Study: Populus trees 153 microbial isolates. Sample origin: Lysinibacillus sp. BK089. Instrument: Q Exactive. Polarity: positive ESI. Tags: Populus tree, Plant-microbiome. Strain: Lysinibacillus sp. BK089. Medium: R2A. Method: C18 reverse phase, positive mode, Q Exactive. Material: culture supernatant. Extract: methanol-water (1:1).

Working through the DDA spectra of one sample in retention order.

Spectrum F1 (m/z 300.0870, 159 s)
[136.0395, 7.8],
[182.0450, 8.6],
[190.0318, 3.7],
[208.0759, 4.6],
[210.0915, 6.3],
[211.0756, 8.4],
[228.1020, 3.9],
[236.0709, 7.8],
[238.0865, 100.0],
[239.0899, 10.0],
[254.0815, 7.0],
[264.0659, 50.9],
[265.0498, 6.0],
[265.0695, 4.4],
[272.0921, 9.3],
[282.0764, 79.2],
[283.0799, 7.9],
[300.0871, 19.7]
Composition C16H14NO5+; not identified further. (p = 1.00).
Peak formulas, by exact mass: m/z 136.0395 C7H6NO2+ (loss of C9H8O3); m/z 182.0450 C8H8NO4+ (loss of C8H6O); m/z 208.0759 C14H10NO+ (loss of C2H4O4); m/z 210.0915 C14H12NO+ (loss of C2H2O4); m/z 211.0756 C14H11O2+ (loss of C2H3NO3); m/z 236.0709 C15H10NO2+ (loss of CH2O2 + H2O); m/z 238.0865 C15H12NO2+ (loss of CH2O3); m/z 254.0815 C15H12NO3+ (loss of CH2O2); m/z 264.0659 C16H10NO3+ (loss of 2 H2O); m/z 265.0498 C16H9O4+ (loss of H2O + NH3); m/z 272.0921 C15H14NO4+ (loss of CO); m/z 282.0764 C16H12NO4+ (loss of H2O); m/z 300.0871 C16H14NO5+ precursor

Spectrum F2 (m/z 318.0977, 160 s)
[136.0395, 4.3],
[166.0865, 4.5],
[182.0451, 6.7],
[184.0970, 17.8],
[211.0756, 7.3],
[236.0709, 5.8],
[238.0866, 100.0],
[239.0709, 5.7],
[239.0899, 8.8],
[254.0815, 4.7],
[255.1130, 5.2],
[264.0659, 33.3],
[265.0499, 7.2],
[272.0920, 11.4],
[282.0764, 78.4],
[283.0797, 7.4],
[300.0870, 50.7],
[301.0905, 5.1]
Ion C16H16NO6+, likely [M+H]+ of C16H15NO6; structure open. (p = 0.93).
Peak formulas, by exact mass: m/z 136.0395 C7H6NO2+ (loss of C9H10O4); m/z 166.0865 C9H12NO2+ (loss of C7H4O4); m/z 182.0451 C8H8NO4+ (loss of C8H8O2); m/z 211.0756 C14H11O2+ (loss of C2H5NO4); m/z 236.0709 C15H10NO2+ (loss of CH6O4); m/z 238.0866 C15H12NO2+ (loss of CH4O4); m/z 239.0709 C15H11O3+ (loss of CH5NO3); m/z 254.0815 C15H12NO3+ (loss of CH2O2 + H2O); m/z 264.0659 C16H10NO3+ (loss of 3 H2O); m/z 265.0499 C16H9O4+ (loss of 2 H2O + NH3); m/z 272.0920 C15H14NO4+ (loss of CH2O2); m/z 282.0764 C16H12NO4+ (loss of 2 H2O); m/z 300.0870 C16H14NO5+ (loss of H2O)

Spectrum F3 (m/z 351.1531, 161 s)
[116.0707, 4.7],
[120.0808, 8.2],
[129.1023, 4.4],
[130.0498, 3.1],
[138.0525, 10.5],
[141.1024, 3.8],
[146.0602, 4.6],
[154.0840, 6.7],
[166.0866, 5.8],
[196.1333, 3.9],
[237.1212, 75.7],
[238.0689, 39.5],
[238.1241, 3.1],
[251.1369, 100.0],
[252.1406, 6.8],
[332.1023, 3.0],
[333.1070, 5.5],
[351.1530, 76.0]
Ion C15H24N2NaO6+, likely [M+Na]+ of C15H24N2O6; structure open. (p = 0.96).
Chance of each structure for C15H24N2O6 [M+Na]+: CC(C)CC(NC(=O)C1CCCN1C(=O)CCC(=O)O)C(=O)O (in silico) 0.07; CCC(C)C(NC(=O)C1CCCN1C(=O)CCC(=O)O)C(=O)O (in silico) 0.06; something else 0.87
Peak formulas, by exact mass: m/z 116.0707 C5H10NO2+; m/z 138.0525 C5H9NNaO2+; m/z 146.0602 C9H8NO+; m/z 154.0840 C6H13NNaO2+ (loss of C9H11NO4); m/z 166.0866 C9H12NO2+ (loss of C6H12NNaO4); m/z 237.1212 C10H18N2NaO3+ (loss of C5H6O3); m/z 238.0689 C9H13NNaO5+ (loss of C6H11NO); m/z 251.1369 C11H20N2NaO3+ (loss of C4H4O3); m/z 351.1530 C15H24N2NaO6+ precursor

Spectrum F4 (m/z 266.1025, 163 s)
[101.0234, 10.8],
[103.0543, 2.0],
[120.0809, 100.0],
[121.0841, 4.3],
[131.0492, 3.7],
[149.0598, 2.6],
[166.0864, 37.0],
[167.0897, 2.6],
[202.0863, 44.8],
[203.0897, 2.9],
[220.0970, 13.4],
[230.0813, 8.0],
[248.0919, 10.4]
Composition C13H16NO5+; not identified further. Likely class: Carboxylic acids and derivatives. (p = 1.00).
Peak formulas, by exact mass: m/z 101.0234 C4H5O3+ (loss of C9H11NO2); m/z 166.0864 C9H12NO2+ (loss of C4H4O3); m/z 202.0863 C12H12NO2+ (loss of CH2O2 + H2O); m/z 220.0970 C12H14NO3+ (loss of CH2O2); m/z 230.0813 C13H12NO3+ (loss of 2 H2O); m/z 248.0919 C13H14NO4+ (loss of H2O)

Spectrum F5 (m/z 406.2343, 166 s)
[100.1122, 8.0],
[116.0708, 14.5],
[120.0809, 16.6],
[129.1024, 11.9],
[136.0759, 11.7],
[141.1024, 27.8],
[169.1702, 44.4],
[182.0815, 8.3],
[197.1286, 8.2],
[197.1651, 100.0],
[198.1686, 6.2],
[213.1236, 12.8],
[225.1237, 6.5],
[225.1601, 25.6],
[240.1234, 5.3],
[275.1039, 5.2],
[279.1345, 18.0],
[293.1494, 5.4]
Ion C21H32N3O5+, likely [M+H]+ of C21H31N3O5; structure open. (p = 0.94).
Peak formulas, by exact mass: m/z 100.1122 C6H14N+; m/z 116.0708 C5H10NO2+; m/z 136.0759 C8H10NO+; m/z 141.1024 C7H13N2O+; m/z 169.1702 C10H21N2+; m/z 182.0815 C9H12NO3+; m/z 197.1286 C10H17N2O2+; m/z 197.1651 C11H21N2O+; m/z 213.1236 C10H17N2O3+ (loss of C11H15NO2); m/z 225.1237 C11H17N2O3+ (loss of C10H15NO2); m/z 225.1601 C12H21N2O2+ (loss of C9H11NO3); m/z 240.1234 C12H18NO4+ (loss of C9H14N2O); m/z 275.1039 C14H15N2O4+ (loss of C7H17NO); m/z 279.1345 C14H19N2O4+ (loss of C7H13NO); m/z 293.1494 C15H21N2O4+ (loss of C6H11NO)

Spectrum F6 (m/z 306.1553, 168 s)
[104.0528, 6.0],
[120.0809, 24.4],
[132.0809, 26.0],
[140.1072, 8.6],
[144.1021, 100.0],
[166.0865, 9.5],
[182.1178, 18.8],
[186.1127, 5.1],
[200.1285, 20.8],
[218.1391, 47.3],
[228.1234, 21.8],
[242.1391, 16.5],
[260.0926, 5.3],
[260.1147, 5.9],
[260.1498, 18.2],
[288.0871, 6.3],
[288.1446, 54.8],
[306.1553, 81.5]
Ion C13H24NO7+, likely [M+H]+ of C13H23NO7; structure open. (p = 0.85).
Peak formulas, by exact mass: m/z 132.0809 C9H10N+ (loss of C4H14O7); m/z 140.1072 C8H14NO+ (loss of C5H10O6); m/z 144.1021 C7H14NO2+ (loss of C6H10O5); m/z 166.0865 C9H12NO2+ (loss of C4H12O5); m/z 182.1178 C10H16NO2+ (loss of C3H8O5); m/z 186.1127 C9H16NO3+ (loss of C4H8O4); m/z 200.1285 C10H18NO3+ (loss of C3H6O4); m/z 218.1391 C10H20NO4+ (loss of C3H4O3); m/z 228.1234 C11H18NO4+ (loss of C2H6O3); m/z 242.1391 C12H20NO4+ (loss of CH2O2 + H2O); m/z 260.1498 C12H22NO5+ (loss of CH2O2); m/z 288.1446 C13H22NO6+ (loss of H2O); m/z 306.1553 C13H24NO7+ precursor

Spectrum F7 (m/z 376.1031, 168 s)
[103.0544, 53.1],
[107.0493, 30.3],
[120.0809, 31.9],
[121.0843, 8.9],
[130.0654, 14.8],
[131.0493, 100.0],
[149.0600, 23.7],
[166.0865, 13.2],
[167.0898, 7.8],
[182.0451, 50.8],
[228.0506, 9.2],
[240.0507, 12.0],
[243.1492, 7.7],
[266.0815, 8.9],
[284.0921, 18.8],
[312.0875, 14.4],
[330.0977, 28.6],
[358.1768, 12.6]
Composition C18H18NO8+; not identified further. Likely class: Carboxylic acids and derivatives. (p = 0.99).
Peak formulas, by exact mass: m/z 103.0544 C8H7+; m/z 107.0493 C7H7O+; m/z 130.0654 C9H8N+; m/z 131.0493 C9H7O+; m/z 149.0600 C9H9O2+; m/z 166.0865 C9H12NO2+; m/z 182.0451 C8H8NO4+ (loss of C10H10O4); m/z 228.0506 C9H10NO6+ (loss of C9H8O2); m/z 240.0507 C10H10NO6+ (loss of C8H8O2); m/z 266.0815 C16H12NO3+ (loss of C2H6O5); m/z 284.0921 C16H14NO4+ (loss of C2H4O4); m/z 312.0875 C17H14NO5+ (loss of CH2O2 + H2O); m/z 330.0977 C17H16NO6+ (loss of CH2O2)

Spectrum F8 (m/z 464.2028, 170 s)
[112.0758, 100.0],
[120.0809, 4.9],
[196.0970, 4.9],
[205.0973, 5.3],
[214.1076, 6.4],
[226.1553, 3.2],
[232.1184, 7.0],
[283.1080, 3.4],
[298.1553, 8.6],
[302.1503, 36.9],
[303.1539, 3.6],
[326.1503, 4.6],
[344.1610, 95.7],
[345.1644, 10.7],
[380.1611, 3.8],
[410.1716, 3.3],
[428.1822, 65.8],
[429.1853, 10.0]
Ion C22H30N3O8+, likely [M+H]+ of C22H29N3O8; structure open. (p = 0.96).
Peak formulas, by exact mass: m/z 112.0758 C6H10NO+; m/z 196.0970 C10H14NO3+; m/z 205.0973 C11H13N2O2+; m/z 214.1076 C10H16NO4+; m/z 232.1184 C10H18NO5+; m/z 298.1553 C17H20N3O2+ (loss of C5H10O6); m/z 302.1503 C16H20N3O3+ (loss of C6H10O5); m/z 326.1503 C18H20N3O3+ (loss of C4H10O5); m/z 344.1610 C18H22N3O4+ (loss of C4H8O4); m/z 428.1822 C22H26N3O6+ (loss of 2 H2O)

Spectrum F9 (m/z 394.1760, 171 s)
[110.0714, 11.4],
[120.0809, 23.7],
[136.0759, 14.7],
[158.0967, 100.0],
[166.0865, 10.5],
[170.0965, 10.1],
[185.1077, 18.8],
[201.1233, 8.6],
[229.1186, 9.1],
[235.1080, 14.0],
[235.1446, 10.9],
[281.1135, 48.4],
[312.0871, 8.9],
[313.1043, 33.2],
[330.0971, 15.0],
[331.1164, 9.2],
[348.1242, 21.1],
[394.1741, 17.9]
Ion C22H24N3O4+, likely [M+H]+ of C22H23N3O4; structure open. (p = 0.94).
Chance of each structure for C22H23N3O4 [M+H]+: CC1NC(C(=O)NC(Cc2ccc(O)cc2)C(=O)O)Cc2c1[nH]c1ccccc21 (in silico) 0.16; something else 0.84
Peak formulas, by exact mass: m/z 110.0714 C5H8N3+; m/z 136.0759 C8H10NO+; m/z 158.0967 C11H12N+; m/z 166.0865 C9H12NO2+; m/z 170.0965 C12H12N+; m/z 185.1077 C12H13N2+; m/z 201.1233 C9H17N2O3+ (loss of C13H7NO); m/z 229.1186 C10H17N2O4+ (loss of C12H7N); m/z 235.1080 C12H15N2O3+ (loss of C10H9NO); m/z 235.1446 C13H19N2O2+ (loss of C9H5NO2); m/z 348.1242 C21H18NO4+ (loss of CH6N2); m/z 394.1741 C22H24N3O4+ precursor

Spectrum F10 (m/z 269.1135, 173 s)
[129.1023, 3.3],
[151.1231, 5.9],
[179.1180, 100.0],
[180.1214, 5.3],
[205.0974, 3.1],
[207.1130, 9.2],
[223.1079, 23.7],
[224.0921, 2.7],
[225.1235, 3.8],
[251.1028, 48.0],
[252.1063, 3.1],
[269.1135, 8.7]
Ion C12H17N2O5+, likely [M+H]+ of C12H16N2O5; structure open. (p = 0.73).
Peak formulas, by exact mass: m/z 151.1231 C9H15N2+ (loss of C3H2O5); m/z 179.1180 C10H15N2O+ (loss of C2H2O4); m/z 207.1130 C11H15N2O2+ (loss of CH2O3); m/z 223.1079 C11H15N2O3+ (loss of CH2O2); m/z 251.1028 C12H15N2O4+ (loss of H2O); m/z 269.1135 C12H17N2O5+ precursor

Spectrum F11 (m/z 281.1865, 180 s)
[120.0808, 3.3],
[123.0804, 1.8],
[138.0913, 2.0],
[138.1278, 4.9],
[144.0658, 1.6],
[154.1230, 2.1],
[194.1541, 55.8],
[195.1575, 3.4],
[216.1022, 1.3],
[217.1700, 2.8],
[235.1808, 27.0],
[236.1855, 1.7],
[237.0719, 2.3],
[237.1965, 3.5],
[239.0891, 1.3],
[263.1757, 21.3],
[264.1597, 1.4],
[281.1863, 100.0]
Composition C15H25N2O3+; not identified further. (p = 0.99).
Peak formulas, by exact mass: m/z 138.1278 C9H16N+ (loss of C6H9NO3); m/z 194.1541 C12H20NO+ (loss of C3H5NO2); m/z 217.1700 C14H21N2+ (loss of CH2O2 + H2O); m/z 235.1808 C14H23N2O+ (loss of CH2O2); m/z 237.1965 C14H25N2O+ (loss of CO2); m/z 263.1757 C15H23N2O2+ (loss of H2O); m/z 281.1863 C15H25N2O3+ precursor

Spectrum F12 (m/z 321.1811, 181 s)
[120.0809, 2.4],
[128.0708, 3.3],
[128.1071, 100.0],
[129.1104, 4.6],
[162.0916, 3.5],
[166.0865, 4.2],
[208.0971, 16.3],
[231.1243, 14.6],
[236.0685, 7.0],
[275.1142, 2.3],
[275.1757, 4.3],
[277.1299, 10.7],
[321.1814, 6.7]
Ion C17H25N2O4+, likely [M+H]+ of C17H24N2O4; structure open. Likely class: Carboxylic acids and derivatives. (p = 0.96).
Peak formulas, by exact mass: m/z 128.1071 C7H14NO+ (loss of C10H11NO3); m/z 166.0865 C9H12NO2+ (loss of C8H13NO2); m/z 208.0971 C11H14NO3+ (loss of C6H11NO); m/z 275.1757 C16H23N2O2+ (loss of CH2O2); m/z 321.1814 C17H25N2O4+ precursor

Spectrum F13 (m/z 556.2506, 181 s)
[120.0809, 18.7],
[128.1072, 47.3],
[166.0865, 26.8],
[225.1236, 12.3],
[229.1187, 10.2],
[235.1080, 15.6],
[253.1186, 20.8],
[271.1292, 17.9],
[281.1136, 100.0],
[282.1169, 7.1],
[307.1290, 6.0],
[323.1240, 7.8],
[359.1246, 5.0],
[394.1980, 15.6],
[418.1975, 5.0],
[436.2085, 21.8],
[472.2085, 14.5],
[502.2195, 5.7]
Ion C25H38N3O11+, likely [M+H]+ of C25H37N3O11; structure open. (p = 0.98).
Peak formulas, by exact mass: m/z 128.1072 C7H14NO+; m/z 166.0865 C9H12NO2+; m/z 225.1236 C11H17N2O3+; m/z 229.1187 C10H17N2O4+; m/z 235.1080 C12H15N2O3+; m/z 253.1186 C12H17N2O4+; m/z 271.1292 C12H19N2O5+; m/z 281.1136 C13H17N2O5+; m/z 307.1290 C15H19N2O5+; m/z 323.1240 C15H19N2O6+; m/z 394.1980 C19H28N3O6+ (loss of C6H10O5); m/z 418.1975 C21H28N3O6+ (loss of C4H10O5); m/z 436.2085 C21H30N3O7+ (loss of C4H8O4); m/z 472.2085 C24H30N3O7+ (loss of CH8O4); m/z 502.2195 C25H32N3O8+ (loss of 3 H2O)

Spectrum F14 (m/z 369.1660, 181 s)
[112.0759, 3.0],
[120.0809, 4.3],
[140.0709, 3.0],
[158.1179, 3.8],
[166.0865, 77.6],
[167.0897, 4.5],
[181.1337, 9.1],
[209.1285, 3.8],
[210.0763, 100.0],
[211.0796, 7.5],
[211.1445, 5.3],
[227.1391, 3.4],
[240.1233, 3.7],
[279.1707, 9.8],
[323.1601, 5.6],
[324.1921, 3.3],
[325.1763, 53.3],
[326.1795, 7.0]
Ion C17H25N2O7+, likely [M+H]+ of C17H24N2O7; structure open. Likely class: Carboxylic acids and derivatives. (p = 0.86).
Peak formulas, by exact mass: m/z 166.0865 C9H12NO2+; m/z 181.1337 C10H17N2O+ (loss of C7H8O6); m/z 210.0763 C10H12NO4+ (loss of C7H13NO3); m/z 211.1445 C11H19N2O2+ (loss of C6H6O5); m/z 279.1707 C15H23N2O3+ (loss of C2H2O4); m/z 323.1601 C16H23N2O5+ (loss of CH2O2); m/z 325.1763 C16H25N2O5+ (loss of CO2)

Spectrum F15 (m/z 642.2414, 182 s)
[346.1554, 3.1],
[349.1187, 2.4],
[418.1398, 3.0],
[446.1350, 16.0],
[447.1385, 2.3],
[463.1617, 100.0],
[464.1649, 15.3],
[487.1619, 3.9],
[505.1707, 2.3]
No annotation.

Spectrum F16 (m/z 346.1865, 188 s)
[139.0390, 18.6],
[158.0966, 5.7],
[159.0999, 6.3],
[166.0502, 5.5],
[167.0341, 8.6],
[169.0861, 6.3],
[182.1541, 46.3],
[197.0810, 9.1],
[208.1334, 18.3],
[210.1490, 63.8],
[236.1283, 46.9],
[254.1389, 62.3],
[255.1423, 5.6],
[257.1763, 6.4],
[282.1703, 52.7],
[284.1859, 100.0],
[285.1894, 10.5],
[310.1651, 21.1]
Composition C16H28NO7+; not identified further. (p = 0.95).
Peak formulas, by exact mass: m/z 139.0390 C7H7O3+; m/z 158.0966 C11H12N+ (loss of C5H16O7); m/z 166.0502 C8H8NO3+ (loss of C8H20O4); m/z 167.0341 C8H7O4+ (loss of C8H21NO3); m/z 169.0861 C9H13O3+ (loss of C7H15NO4); m/z 182.1541 C11H20NO+ (loss of C5H8O6); m/z 197.0810 C10H13O4+ (loss of C6H15NO3); m/z 208.1334 C12H18NO2+ (loss of C4H10O5); m/z 210.1490 C12H20NO2+ (loss of C4H8O5); m/z 236.1283 C13H18NO3+ (loss of C3H10O4); m/z 254.1389 C13H20NO4+ (loss of C3H8O3); m/z 282.1703 C15H24NO4+ (loss of CH2O2 + H2O); m/z 284.1859 C15H26NO4+ (loss of CH2O3); m/z 310.1651 C16H24NO5+ (loss of 2 H2O)

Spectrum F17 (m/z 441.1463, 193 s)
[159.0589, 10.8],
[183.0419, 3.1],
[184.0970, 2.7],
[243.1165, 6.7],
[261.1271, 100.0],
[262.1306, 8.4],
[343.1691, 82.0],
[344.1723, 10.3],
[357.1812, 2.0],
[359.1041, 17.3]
No confident match or formula.

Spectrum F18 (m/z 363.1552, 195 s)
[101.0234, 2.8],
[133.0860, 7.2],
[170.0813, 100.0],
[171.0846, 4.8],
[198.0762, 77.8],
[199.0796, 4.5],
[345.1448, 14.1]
Ion C18H23N2O6+, likely [M+H]+ of C18H22N2O6; structure open. Likely class: Carboxylic acids and derivatives. (p = 0.99).
Chance of each structure for C18H22N2O6 [M+H]+: O=C(O)CCC(=O)N1CCCC1C(=O)NC(Cc1ccccc1)C(=O)O (in silico) 0.19; something else 0.81
Peak formulas, by exact mass: m/z 133.0860 C6H13O3+; m/z 170.0813 C8H12NO3+ (loss of C10H11NO3); m/z 198.0762 C9H12NO4+ (loss of C9H11NO2); m/z 345.1448 C18H21N2O5+ (loss of H2O)

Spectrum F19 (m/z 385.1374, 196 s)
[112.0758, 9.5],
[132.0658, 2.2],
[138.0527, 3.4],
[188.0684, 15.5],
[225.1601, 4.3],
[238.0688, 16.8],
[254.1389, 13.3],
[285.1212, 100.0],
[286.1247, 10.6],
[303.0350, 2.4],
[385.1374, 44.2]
Ion C18H22N2NaO6+, likely [M+Na]+ of C18H22N2O6; structure open. Likely class: Carboxylic acids and derivatives. (p = 0.99).
Chance of each structure for C18H22N2O6 [M+Na]+: O=C(O)CCC(=O)N1CCCC1C(=O)NC(Cc1ccccc1)C(=O)O (in silico) 0.17; something else 0.83
Peak formulas, by exact mass: m/z 112.0758 C6H10NO+; m/z 188.0684 C9H11NNaO2+ (loss of C9H11NO4); m/z 238.0688 C9H13NNaO5+ (loss of C9H9NO); m/z 254.1389 C13H20NO4+ (loss of C5H2NNaO2); m/z 285.1212 C14H18N2NaO3+ (loss of C4H4O3); m/z 385.1374 C18H22N2NaO6+ precursor

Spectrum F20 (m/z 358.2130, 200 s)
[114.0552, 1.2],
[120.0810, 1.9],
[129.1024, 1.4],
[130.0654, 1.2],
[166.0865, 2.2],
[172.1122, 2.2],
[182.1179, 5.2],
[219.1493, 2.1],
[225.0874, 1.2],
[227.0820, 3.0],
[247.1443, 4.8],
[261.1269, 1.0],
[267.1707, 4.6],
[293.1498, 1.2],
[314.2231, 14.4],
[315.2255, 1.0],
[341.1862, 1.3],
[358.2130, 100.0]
Best ion formula, uncertain: C20H28N3O3+. (p = 0.59).
Peak formulas, by exact mass: m/z 114.0552 C5H8NO2+; m/z 130.0654 C9H8N+; m/z 166.0865 C9H12NO2+ (loss of C11H16N2O); m/z 172.1122 C12H14N+ (loss of C8H14N2O3); m/z 182.1179 C10H16NO2+ (loss of C10H12N2O); m/z 219.1493 C13H19N2O+ (loss of C7H9NO2); m/z 227.0820 C13H11N2O2+ (loss of C7H17NO); m/z 247.1443 C14H19N2O2+ (loss of C6H9NO); m/z 261.1269 C19H17O+ (loss of CH11N3O2); m/z 267.1707 C14H23N2O3+ (loss of C6H5N); m/z 314.2231 C19H28N3O+ (loss of CO2); m/z 341.1862 C20H25N2O3+ (loss of NH3); m/z 358.2130 C20H28N3O3+ precursor
